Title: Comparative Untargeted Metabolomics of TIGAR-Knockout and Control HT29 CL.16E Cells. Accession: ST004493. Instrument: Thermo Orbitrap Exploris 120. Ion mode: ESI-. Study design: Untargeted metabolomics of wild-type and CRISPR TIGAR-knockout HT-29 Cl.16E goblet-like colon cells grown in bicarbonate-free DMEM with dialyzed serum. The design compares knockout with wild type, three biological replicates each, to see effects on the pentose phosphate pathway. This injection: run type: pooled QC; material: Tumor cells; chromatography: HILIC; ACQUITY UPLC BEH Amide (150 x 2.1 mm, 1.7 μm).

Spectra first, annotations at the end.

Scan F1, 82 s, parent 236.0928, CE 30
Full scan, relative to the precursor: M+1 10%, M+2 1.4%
88.0404 999 C3H6NO2-
91.0553 100 C7H7- (*Cc1ccccc1)
147.0453 122 C9H7O2- (*C(Cc1ccccc1)C(=O)O)
164.0717 61 C9H10NO2- (*NC(Cc1ccccc1)C(=O)O)
202.0788 130
203.0860 56
236.0929 336 C12H14NO4- (precursor)
Scan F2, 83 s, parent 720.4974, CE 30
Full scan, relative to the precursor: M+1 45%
140.0118 59 C2H7NO4P-
196.0380 54 C5H11NO5P-
202.0788 42
203.1806 50 C15H23-
257.2274 268 C19H29-
301.2173 999 C20H29O2-
302.2206 117
418.2722 134 C21H41NO5P-
436.2828 351 C21H43NO6P-
437.2861 47
Scan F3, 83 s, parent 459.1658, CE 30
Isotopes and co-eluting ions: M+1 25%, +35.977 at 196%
59.0139 44 C2H3O2-
91.0555 45 C7H7-
99.0086 53 C4H3O3-
135.0452 999 C8H7O2-
149.0608 418 C9H9O2-
163.0398 56 C9H7O3-
179.0349 618 C9H7O4-
202.0788 395
203.0861 173
309.0985 258 C15H17O7-
459.1643 71 C24H27O9- (precursor)

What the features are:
F1 (236.0928): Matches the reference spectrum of N-lactoyl-phenylalanine. Formula C12H15NO4, ion [M-H]-, structure CC(O)C(=O)NC(Cc1ccccc1)C(=O)O. A positional isomer or stereoisomer could give the same spectrum.
F2 (720.4974): C41H71NO7P-; most likely C41H72NO7P as [M-H]-. No structure assigned. Class: Glycerophospholipids.
F3 (459.1658): Ion formula probably C24H27O9-.
